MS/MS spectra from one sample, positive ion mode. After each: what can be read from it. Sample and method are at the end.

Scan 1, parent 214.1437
79.0545 4 C6H7+; 81.0701 5 C6H9+; 83.0493 1; 83.0856 3 C6H11+; 90.0550 100 C3H8NO2+; 93.0700 2 C7H9+; 95.0856 2 C7H11+; 96.0888 1; 97.1012 22 C7H13+; 98.0601 4 C5H8NO+; 99.0441 2; 100.0394 2; 107.0855 4 C8H11+; 109.1012 2 C8H13+; 125.0961 17 C8H13O+ (loss of C3H7NO2); 133.1011 2 C10H13+ (loss of CH7NO3); 137.0961 2 C9H13O+ (loss of C2H7NO2); 151.1118 2 C10H15O+ (loss of CH5NO2); 153.0912 2; 154.1225 8 C9H16NO+ (loss of C2H4O2); 160.1201 2; 178.1313 1; 179.1069 3; 182.1176 7; 196.1346 2; 196.1692 2; 197.1171 2; 214.1433 11 C11H20NO3+ (precursor)
Interpretation: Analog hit: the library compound | CCCCCC(=O)NC(C)C(=O)O | [M+H]+ | delta +26.0157 | +C2H2. So [M+H]+ of C11H19NO3. The scaffold is a hypothesis. Elutes at 5.8 min.

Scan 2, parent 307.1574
81.0701 22 C6H9+; 93.0700 17 C7H9+; 95.0856 17 C7H11+; 97.0107 26 C5H5S+; 105.0700 12 C8H9+; 107.0856 14 C8H11+; 109.0648 12 C7H9O+; 115.0213 26 C5H7OS+; 119.0855 15 C9H11+; 121.0648 13 C8H9O+; 123.1168 12 C9H15+; 131.0162 31 C5H7O2S+; 137.0421 13 C8H9S+; 141.0367 12 C7H9OS+; 143.0162 21 C6H7O2S+; 147.0806 12 C10H11O+; 153.0369 65 C8H9OS+; 159.1169 20 C12H15+; 161.0265 12 C6H9O3S+; 165.0370 19 C9H9OS+; 179.0528 21; 193.1041 12 C12H17S+; 201.1273 13 C14H17O+; 235.1151 40 C14H19OS+ (loss of H8O4); 253.1253 24 C14H21O2S+ (loss of 3 H2O); 271.1353 37; 289.1465 67 C14H25O4S+ (loss of H2O); 307.1567 100 C14H27O5S+ (precursor)
Interpretation: Formula only (level 4): ion C14H27O5S+; adduct uncertain. Elutes at 5.3 min.

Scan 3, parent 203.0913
79.0545 5 C6H7+; 81.0700 5 C6H9+; 83.0493 37 C5H7O+; 93.0700 7 C7H9+; 95.0491 3; 95.0857 6 C7H11+; 97.0649 7 C6H9O+; 101.0598 73 C5H9O2+; 107.0857 3; 109.0649 5 C7H9O+ (loss of C2H6O4); 111.0441 100 C6H7O2+ (loss of C3H8O3); 111.0803 4 C7H11O+ (loss of C2H4O4); 121.0648 4 C8H9O+ (loss of CH6O4); 123.0803 7 C8H11O+ (loss of CH4O4); 125.0598 6 C7H9O2+ (loss of C2H6O3); 125.0960 4; 129.0547 69 C6H9O3+ (loss of C3H6O2); 137.0957 3; 139.0754 12 C8H11O2+ (loss of CH2O2 + H2O); 147.0652 20 C6H11O4+ (loss of C3H4O); 157.0863 5 C8H13O3+ (loss of CH2O2); 157.1016 4; 161.0710 15; 167.0704 14 C9H11O3+ (loss of 2 H2O); 167.1068 3; 175.0870 6; 185.0810 3; 203.0909 39 C9H15O5+ (precursor)
Interpretation: Ion formula C9H15O5+; adduct and structure open. (p = 1.00). Elutes at 2.6 min.

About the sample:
Source given for the study: environmental samples
MS platform: Q Exactive
Study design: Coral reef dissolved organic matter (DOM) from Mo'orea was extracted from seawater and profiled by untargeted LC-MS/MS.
Setting: coral reef, Mo'orea
Material: seawater DOM (PPL extract)
Method: Q Exactive LC-MS/MS, PPL extract
Study: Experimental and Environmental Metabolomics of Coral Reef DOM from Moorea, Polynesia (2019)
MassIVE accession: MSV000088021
